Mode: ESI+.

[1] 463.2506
463.2511	999 C26H39O5S+ (precursor)
123.0434	681 C7H7O2+
95.0851	534 C7H11+
109.1006	484 C8H13+
123.1163	404 C9H15+
203.0009	341 C7H7O5S+
81.0696	310 C6H9+
217.0159	284 C8H9O5S+
149.1321	267 C11H17+
107.0851	265 C8H11+
121.1005	248 C9H13+
163.1475	241 C12H19+
135.1161	197 C10H15+
137.1320	191 C10H17+
151.1476	178
311.0938	171 C15H19O5S+
297.0790	157 C14H17O5S+
97.1007	149 C7H13+
137.0590	147 C8H9O2+
93.0695	146 C7H9+
383.2941	143 C26H39O2+ loss of SO3
379.1571	142
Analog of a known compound (CC(C)=CCCC(C)=CCCC(C)=CCC=C(C)CCc1cc(O)ccc1O); mass difference +79.9568, +O3S. That gives C26H38O5S ([M+H]+). The link is tentative. RT = 11.5 min

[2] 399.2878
123.0435	999 C7H7O2+
399.2892	388 C26H39O3+ (precursor)
163.0746	266 C10H11O2+
109.1009	182 C8H13+
95.0851	165 C7H11+
381.2786	131 C26H37O2+ loss of H2O
177.0906	130 C11H13O2+
135.1162	124 C10H15+
149.0597	116 C9H9O2+
123.1163	108 C9H15+
107.0852	98 C8H11+
161.0594	94 C10H9O2+
231.1380	93 C15H19O2+
189.0897	92 C12H13O2+
81.0697	88 C6H9+
93.0700	75 C7H9+
119.0847	73 C9H11+
175.0748	72 C11H11O2+
124.0471	72
121.1007	71 C9H13+
275.2376	57
149.1315	55 C11H17+
C26H39O3+; most likely C26H38O3 as [M+H]+. No structure assigned. RT = 11.5 min.
Candidates for C26H38O3 [M+H]+, with the chance of each: CC(C)=CCCC(C)=CCCC(C)=CCC=C(C)CCc1cc(O)cc(O)c1O (17%); not listed (83%)

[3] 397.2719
123.0437	999 C7H7O2+
163.0750	312 C10H11O2+
93.0694	208 C7H9+
161.0594	205 C10H9O2+
397.2736	186 C26H37O3+ (precursor)
109.1006	177 C8H13+
121.1007	176 C9H13+
105.0692	173 C8H9+
95.0856	171 C7H11+
138.0544	169
107.0852	166 C8H11+
175.0749	166 C11H11O2+
81.0698	165 C6H9+
135.1165	152 C10H15+
119.0849	142 C9H11+
133.1006	134 C10H13+
149.0586	133 C9H9O2+
177.0903	132 C11H13O2+
147.1166	103 C11H15+
161.1318	99
145.1007	96
189.0907	96 C12H13O2+
Level 3: related to the [M+H]+ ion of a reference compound, CC(C)=CCCC(C)=CCCC(C)=CCC=C(C)CCc1cc(O)ccc1O, with +O -H2 (+13.9793 Da). Ion C26H37O3+, neutral C26H36O3. Suggests CH2 oxidized to a carbonyl. Treat the relationship as a lead only. RT = 11.8 min

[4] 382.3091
122.0596	999 C7H8NO+
123.0437	277
382.3099	113 C26H40NO+ (precursor)
162.0909	109 C10H12NO+
109.1009	105 C8H13+
95.0849	103 C7H11+
81.0696	93 C6H9+
107.0851	72 C8H11+
123.0626	71
123.1163	70 C9H15+
176.1065	66 C11H14NO+
135.1165	64 C10H15+
149.1321	64 C11H17+
121.1006	63 C9H13+
189.1632	49 C14H21+
93.0696	48 C7H9+
94.0650	47 C6H8N+
163.0748	45
161.0590	45
119.0853	44 C9H11+
105.0692	43 C8H9+
147.1166	43 C11H15+
C26H40NO+; most likely C26H39NO as [M+H]+. No structure assigned. RT = 11.9 min.
Candidates for C26H39NO [M+H]+, with the chance of each: CC(C)=CCCC(C)=CCCC(C)=CCCC1(C)CCc2cc(N)ccc2O1 (in silico) (12%); CC(C)=CCCC(C)=CCCC(C)=CCCC(C)=CCc1cc(N)ccc1O (in silico) (3%); not listed (85%)

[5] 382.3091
122.0595	999 C7H8NO+
123.0436	159
382.3097	135 C26H40NO+ (precursor)
162.0908	94 C10H12NO+
109.1008	77 C8H13+
123.0627	74
95.0851	73 C7H11+
81.0696	70 C6H9+
176.1065	54 C11H14NO+
135.1162	52 C10H15+
123.1165	48 C9H15+
149.1319	47 C11H17+
107.0850	46 C8H11+
121.1007	43 C9H13+
94.0647	41 C6H8N+
136.0752	34
93.0694	30
189.1633	29
163.1473	29
148.0751	27
137.1317	26
190.1220	26
C26H40NO+; most likely C26H39NO as [M+H]+. No structure assigned. RT = 11.9 min.
Candidates for C26H39NO [M+H]+, with the chance of each: CC(C)=CCCC(C)=CCCC(C)=CCCC1(C)CCc2cc(N)ccc2O1 (in silico) (12%); CC(C)=CCCC(C)=CCCC(C)=CCCC(C)=CCc1cc(N)ccc1O (in silico) (3%); not listed (85%)

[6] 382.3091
122.0595	999 C7H8NO+
382.3098	169 C26H40NO+ (precursor)
162.0907	103 C10H12NO+
123.0628	79
123.0437	77
95.0852	66 C7H11+
81.0696	66 C6H9+
109.1009	59 C8H13+
176.1065	55 C11H14NO+
123.1163	44 C9H15+
149.1317	43 C11H17+
94.0649	40 C6H8N+
135.1162	37
107.0852	33
190.1219	33
136.0751	29
121.1009	28
148.0751	25
137.1319	25
93.0695	23
178.1220	22
C26H40NO+; most likely C26H39NO as [M+H]+. No structure assigned. Class: Prenol lipids. RT = 11.9 min.
Candidates for C26H39NO [M+H]+, with the chance of each: CC(C)=CCCC(C)=CCCC(C)=CCCC1(C)CCc2cc(N)ccc2O1 (in silico) (12%); CC(C)=CCCC(C)=CCCC(C)=CCCC(C)=CCc1cc(N)ccc1O (in silico) (3%); not listed (85%)

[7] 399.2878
123.0435	999 C7H7O2+
399.2892	330 C26H39O3+ (precursor)
163.0747	327 C10H11O2+
111.1162	187 C8H15+
135.1162	152 C10H15+
149.0594	146 C9H9O2+
381.2779	137 C26H37O2+ loss of H2O
121.1007	135 C9H13+
109.1006	134 C8H13+
397.2739	132
177.0904	130 C11H13O2+
107.0851	120 C8H11+
95.0852	119 C7H11+
119.0852	108 C9H11+
93.0697	107 C7H9+
161.0589	104 C10H9O2+
81.0696	104 C6H9+
124.0469	98
123.1163	98 C9H15+
175.0748	85 C11H11O2+
105.0695	79 C8H9+
149.1322	78 C11H17+
C26H39O3+; most likely C26H38O3 as [M+H]+. No structure assigned. RT = 12.0 min.
Candidates for C26H38O3 [M+H]+, with the chance of each: CC(C)=CCCC(C)=CCCC(C)=CCC=C(C)CCc1cc(O)cc(O)c1O (17%); not listed (83%)

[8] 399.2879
123.0435	999 C7H7O2+
163.0747	307 C10H11O2+
399.2892	276 C26H39O3+ (precursor)
109.1008	155 C8H13+
121.1005	142 C9H13+
111.1162	137 C8H15+
177.0902	133 C11H13O2+
107.0850	131 C8H11+
149.0594	120 C9H9O2+
135.1162	118 C10H15+
95.0854	107 C7H11+
161.0593	105 C10H9O2+
397.2736	102
81.0695	97 C6H9+
381.2789	93 C26H37O2+ loss of H2O
119.0849	90 C9H11+
123.1166	86 C9H15+
124.0467	78
93.0695	77 C7H9+
175.0752	74 C11H11O2+
105.0694	71 C8H9+
133.1009	69 C10H13+
C26H39O3+; most likely C26H38O3 as [M+H]+. No structure assigned. Class: Prenol lipids. RT = 12.0 min.
Candidates for C26H38O3 [M+H]+, with the chance of each: CC(C)=CCCC(C)=CCCC(C)=CCC=C(C)CCc1cc(O)cc(O)c1O (17%); not listed (83%)

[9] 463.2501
463.2508	999 C26H39O5S+ (precursor)
123.0436	588 C7H7O2+
95.0853	487 C7H11+
109.1008	449 C8H13+
123.1164	359 C9H15+
217.0163	303 C8H9O5S+
107.0852	268 C8H11+
81.0695	255 C6H9+
203.0005	251 C7H7O5S+
149.1321	249 C11H17+
121.1010	221 C9H13+
135.1163	209 C10H15+
163.1476	193 C12H19+
137.1322	189 C10H17+
297.0789	187 C14H17O5S+
203.0812	176
311.0948	150 C15H19O5S+
93.0697	135 C7H9+
151.1474	135 C11H19+
97.1006	135 C7H13+
191.1793	134 C14H23+
313.1102	117 C15H21O5S+
The ion is C26H39O5S+. Class: Prenol lipids. RT = 12.1 min

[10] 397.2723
123.0435	999 C7H7O2+
397.2735	341 C26H37O3+ (precursor)
163.0749	284 C10H11O2+
177.0904	159 C11H13O2+
271.1691	143 C18H23O2+
109.1006	109 C8H13+
95.0853	105 C7H11+
107.0852	90 C8H11+
149.0587	87 C9H9O2+
175.0745	78 C11H11O2+
121.1009	78 C9H13+
135.1167	77 C10H15+
123.1163	77 C9H15+
161.0589	75 C10H9O2+
124.0474	67
81.0695	67 C6H9+
149.1318	65 C11H17+
105.0696	60 C8H9+
147.1161	56 C11H15+
93.0696	53 C7H9+
189.0901	50 C12H13O2+
201.0907	50 C13H13O2+
The ion is C26H37O3+. RT = 12.1 min

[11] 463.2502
463.2509	999 C26H39O5S+ (precursor)
123.0437	637 C7H7O2+
95.0852	560 C7H11+
109.1010	534 C8H13+
123.1163	369 C9H15+
217.0158	336 C8H9O5S+
203.0007	322 C7H7O5S+
81.0695	290 C6H9+
107.0852	270 C8H11+
149.1319	264 C11H17+
135.1165	254 C10H15+
121.1006	244 C9H13+
163.1472	236 C12H19+
137.1320	227 C10H17+
297.0789	177 C14H17O5S+
151.1475	172
97.1008	150 C7H13+
175.1477	145
311.0945	145 C15H19O5S+
203.0813	144
93.0695	134 C7H9+
150.0669	132
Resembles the [M+H]+ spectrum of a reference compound (CC(C)=CCCC(C)=CCCC(C)=CCC=C(C)CCc1cc(O)ccc1O, m/z 383.2945); the precursor differs by +O3S. So [M+H]+ of C26H38O5S. The scaffold is a hypothesis. RT = 12.1 min

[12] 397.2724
123.0436	999 C7H7O2+
397.2738	367 C26H37O3+ (precursor)
163.0750	342 C10H11O2+
177.0908	191 C11H13O2+
271.1692	173 C18H23O2+
109.1008	144 C8H13+
95.0854	110 C7H11+
161.0591	106 C10H9O2+
107.0853	105 C8H11+
81.0697	96 C6H9+
175.0746	93 C11H11O2+
121.1006	90 C9H13+
123.1165	82 C9H15+
149.0592	77 C9H9O2+
135.1166	74 C10H15+
93.0697	73 C7H9+
149.1319	72 C11H17+
219.1742	67 C15H23O+
124.0473	63
147.1166	58 C11H15+
105.0691	56 C8H9+
381.2796	56
The ion is C26H37O3+. RT = 12.1 min

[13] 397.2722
123.0436	999 C7H7O2+
397.2734	274 C26H37O3+ (precursor)
163.0748	253 C10H11O2+
177.0903	152 C11H13O2+
109.1008	116 C8H13+
81.0696	114 C6H9+
95.0854	106 C7H11+
271.1686	105
107.0852	98 C8H11+
121.1008	94 C9H13+
161.0594	88 C10H9O2+
123.1164	81 C9H15+
175.0749	74 C11H11O2+
149.0595	72 C9H9O2+
93.0695	68 C7H9+
135.1164	68 C10H15+
149.1318	63 C11H17+
124.0471	57
147.1161	57 C11H15+
189.0903	49 C12H13O2+
136.0754	49
119.0855	47 C9H11+
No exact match. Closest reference: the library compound, CC(C)=CCCC(C)=CCCC(C)=CCC=C(C)CCc1cc(O)cc(O)c1O ([M+H]+ 399.2894), shifted by -2.0157 (-H2). That gives C26H36O3 ([M+H]+). Probably two fewer hydrogens (one more ring or double bond); the site is not known. Treat the relationship as a lead only. RT = 12.1 min

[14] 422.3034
422.3057	999 C28H40NO2+ (precursor)
204.1016	362 C12H14NO2+
270.1487	151 C17H20NO2+
186.0908	115 C12H12NO+
189.0775	61 C11H11NO2+•
205.1050	50
202.0858	48 C12H12NO2+
188.0706	47 C11H10NO2+
198.0915	43 C13H12NO+
172.0753	40 C11H10NO+
200.1065	35 C13H14NO+
81.0695	30 C6H9+
271.1531	26
187.0970	24
146.0594	21 C9H8NO+
95.0858	21 C7H11+
212.1073	19 C14H14NO+
158.0606	18 C10H8NO+
254.1542	18 C17H20NO+
174.0903	17 C11H12NO+
The ion is C28H40NO2+. RT = 12.2 min

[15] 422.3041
422.3047	999 C28H40NO2+ (precursor)
204.1014	369 C12H14NO2+
270.1483	154 C17H20NO2+
186.0907	106 C12H12NO+
189.0773	60 C11H11NO2+•
188.0703	53 C11H10NO2+
205.1041	50
202.0856	43 C12H12NO2+
198.0906	39 C13H12NO+
172.0751	35 C11H10NO+
271.1511	27
200.1062	26 C13H14NO+
187.0968	25
81.0696	23 C6H9+
146.0598	22 C9H8NO+
354.2426	21 C23H32NO2+ loss of C5H8
95.0850	21 C7H11+
254.1533	21 C17H20NO+
212.1056	16 C14H14NO+
158.0598	15 C10H8NO+
196.0750	15 C13H10NO+
69.0693	14
The ion is C28H40NO2+. RT = 12.2 min

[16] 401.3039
123.0434	999 C7H7O2+
401.3044	370 C26H41O3+ (precursor)
163.0748	273 C10H11O2+
383.2937	209 C26H39O2+ loss of H2O
95.0852	168 C7H11+
109.1008	167 C8H13+
177.0903	139 C11H13O2+
149.0591	123 C9H9O2+
123.1162	105 C9H15+
149.1319	94 C11H17+
161.0591	94 C10H9O2+
81.0697	92 C6H9+
121.1007	88 C9H13+
231.1375	86 C15H19O2+
124.0473	77
107.0852	77 C8H11+
135.1168	72 C10H15+
137.0590	71 C8H9O2+
384.2975	71
175.0748	67 C11H11O2+
399.2888	66
93.0699	51 C7H9+
Level 3: related to the [M+H]+ ion of a known compound, CC(C)=CCCC(C)=CCCC(C)=CCC=C(C)CCc1cc(O)ccc1O, with +H2O (+18.0106 Da). Ion formula C26H41O3+. Suggests water added: a hydrated form, or a less dehydrated ion of the same compound. RT = 12.3 min

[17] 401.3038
123.0436	999 C7H7O2+
401.3044	435 C26H41O3+ (precursor)
383.2936	302 C26H39O2+ loss of H2O
163.0747	297 C10H11O2+
109.1010	166 C8H13+
95.0854	166 C7H11+
149.0594	142 C9H9O2+
123.1163	129 C9H15+
177.0903	125 C11H13O2+
107.0850	115 C8H11+
81.0692	105 C6H9+
149.1323	104 C11H17+
121.1006	92 C9H13+
161.0592	89 C10H9O2+
231.1371	89 C15H19O2+
175.0742	82 C11H11O2+
135.1167	81 C10H15+
384.2977	77
137.0591	77 C8H9O2+
124.0473	66
137.1314	66 C10H17+
93.0697	63 C7H9+
Level 3: related to the [M+H]+ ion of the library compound, CC(C)=CCCC(C)=CCCC(C)=CCC=C(C)CCc1cc(O)ccc1O, with +H2O (+18.0106 Da). That gives C26H41O3+. Reads as water added: a hydrated form, or a less dehydrated ion of the same compound. The link is tentative. RT = 12.3 min

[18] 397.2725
123.0436	999 C7H7O2+
163.0750	352 C10H11O2+
81.0696	262 C6H9+
395.3057	243
151.1110	237 C10H15O+
95.0851	209 C7H11+
109.1007	199 C8H13+
161.0591	182 C10H9O2+
123.1163	179 C9H15+
383.2938	178
397.2733	169 C26H37O3+ (precursor)
149.1318	162 C11H17+
231.1375	144 C15H19O2+
175.0751	141 C11H11O2+
107.0851	130 C8H11+
149.0593	126 C9H9O2+
177.0906	120 C11H13O2+
121.1008	116 C9H13+
69.0698	101
135.1164	95 C10H15+
136.0754	89
137.0603	78 C8H9O2+
Level 3: related to the [M+H]+ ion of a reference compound, CC(C)=CCCC(C)=CCCC(C)=CCC=C(C)CCc1cc(O)cc(O)c1O, with -H2 (-2.0157 Da). That gives C26H36O3 ([M+H]+). Reads as two fewer hydrogens (one more ring or double bond). The formula is firmer than the structure. RT = 12.3 min

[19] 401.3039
123.0438	999 C7H7O2+
163.0750	308 C10H11O2+
401.3044	274 C26H41O3+ (precursor)
381.2780	210
383.2945	203 C26H39O2+ loss of H2O
95.0852	180 C7H11+
109.1007	178 C8H13+
177.0898	141 C11H13O2+
149.0595	135 C9H9O2+
399.2883	125
107.0850	113 C8H11+
124.0473	109
121.1003	106 C9H13+
123.1166	101 C9H15+
175.0751	101 C11H11O2+
149.1319	95 C11H17+
161.0595	93 C10H9O2+
135.1159	92 C10H15+
81.0694	88 C6H9+
231.1382	83 C15H19O2+
137.0592	80 C8H9O2+
382.2832	73
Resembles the [M+H]+ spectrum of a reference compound (CC(C)=CCCC(C)=CCCC(C)=CCC=C(C)CCc1cc(O)cc(O)c1O, m/z 399.2894); the precursor differs by +H2. That gives C26H40O3 ([M+H]+). Likely change: two more hydrogens (a reduced form). RT = 12.4 min

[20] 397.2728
123.0435	999 C7H7O2+
163.0750	314 C10H11O2+
381.2788	256
121.1008	210 C9H13+
95.0854	200 C7H11+
161.0594	195 C10H9O2+
109.1007	193 C8H13+
397.2734	173 C26H37O3+ (precursor)
151.1110	169 C10H15O+
81.0697	168 C6H9+
123.1167	165 C9H15+
107.0853	143 C8H11+
135.1162	133 C10H15+
119.0851	122 C9H11+
395.3064	117
177.0908	110 C11H13O2+
149.1322	108 C11H17+
175.0753	103 C11H11O2+
149.0591	101 C9H9O2+
133.1010	96 C10H13+
147.1164	88 C11H15+
231.1377	87 C15H19O2+
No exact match. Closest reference: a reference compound, CC(C)=CCCC(C)=CCCC(C)=CCC=C(C)CCc1cc(O)cc(O)c1O ([M+H]+ 399.2894), shifted by -2.0157 (-H2). So [M+H]+ of C26H36O3. Likely change: two fewer hydrogens (one more ring or double bond). The link is tentative. RT = 12.4 min

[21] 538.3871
538.3884	999
184.0730	899 C5H15NO4P+
104.1066	487 C5H14NO+
503.3278	235
536.3820	202
504.3320	150
535.3541	110
86.0963	104 C5H12N+
215.0813	92
124.9991	79 C2H6O4P+
217.0966	74
185.0757	59
190.0853	58 C11H12NO2+
505.3350	57
95.0855	49 C7H11+
Fragments are those of a lysophosphatidylcholine. Mass fits LPC 19:0, C27H56NO7P, as [M+H]+. RT = 12.4 min

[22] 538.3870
184.0730	999 C5H15NO4P+
538.3879	984
104.1065	342 C5H14NO+
536.3863	310
503.3267	215
535.3892	179
504.3301	137
124.9997	131 C2H6O4P+
263.1490	118
86.0960	110 C5H12N+
535.3574	95
81.0699	71 C6H9+
215.0813	66
95.0853	58 C7H11+
185.0755	56
217.0957	52
Fragments are those of a lysophosphatidylcholine. Mass fits LPC 19:0, C27H56NO7P, as [M+H]+. RT = 12.4 min

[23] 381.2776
381.2784	999 C26H37O2+ (precursor)
123.0437	371 C7H7O2+
161.0592	194 C10H9O2+
95.0853	185 C7H11+
163.0749	181 C10H11O2+
81.0697	156 C6H9+
189.0907	150 C12H13O2+
109.1008	145 C8H13+
175.0749	121 C11H11O2+
151.0751	107 C9H11O2+
229.1218	101 C15H17O2+
201.0907	93 C13H13O2+
187.0749	87 C12H11O2+
121.1009	85 C9H13+
123.1165	81 C9H15+
122.0595	78
215.1062	76 C14H15O2+
107.0853	74 C8H11+
257.1534	71 C17H21O2+
137.1320	71 C10H17+
137.0593	67 C8H9O2+
243.1378	61 C16H19O2+
The ion is C26H37O2+. RT = 12.5 min

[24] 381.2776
381.2785	999 C26H37O2+ (precursor)
123.0436	352 C7H7O2+
163.0748	189 C10H11O2+
161.0592	187 C10H9O2+
95.0852	181 C7H11+
189.0906	156 C12H13O2+
81.0697	146 C6H9+
109.1008	141 C8H13+
175.0750	126 C11H11O2+
151.0749	111 C9H11O2+
229.1220	110 C15H17O2+
201.0906	89 C13H13O2+
187.0751	89 C12H11O2+
123.1164	83 C9H15+
257.1532	75 C17H21O2+
121.1009	74 C9H13+
215.1064	74 C14H15O2+
107.0852	74 C8H11+
137.1320	68 C10H17+
137.0593	67 C8H9O2+
243.1377	61 C16H19O2+
227.1064	60 C15H15O2+
The ion is C26H37O2+. Class: Prenol lipids. RT = 12.6 min

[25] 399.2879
123.0437	999 C7H7O2+
399.2887	315 C26H39O3+ (precursor)
163.0750	284 C10H11O2+
397.2740	181
177.0906	143 C11H13O2+
149.0592	133 C9H9O2+
109.1009	127 C8H13+
95.0852	126 C7H11+
381.2786	122 C26H37O2+ loss of H2O
135.1163	94 C10H15+
139.1115	93 C9H15O+
123.1164	92 C9H15+
107.0854	91 C8H11+
121.1008	84 C9H13+
81.0697	81 C6H9+
124.0473	78
161.0590	73 C10H9O2+
175.0748	70 C11H11O2+
379.2624	68
137.0592	60 C8H9O2+
231.1378	56 C15H19O2+
189.0902	51 C12H13O2+
C26H39O3+; most likely C26H38O3 as [M+H]+. No structure assigned. Class: Prenol lipids. RT = 12.6 min.
Candidates for C26H38O3 [M+H]+, with the chance of each: CC(C)=CCCC(C)=CCCC(C)=CCC=C(C)CCc1cc(O)cc(O)c1O (17%); not listed (83%)

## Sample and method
Species: Ircinia (sponge)
Extract: dichloromethane-methanol (1:1)
Method: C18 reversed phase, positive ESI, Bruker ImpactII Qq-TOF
Material: frozen sponge tissue
Setting: Solomon Islands
Title: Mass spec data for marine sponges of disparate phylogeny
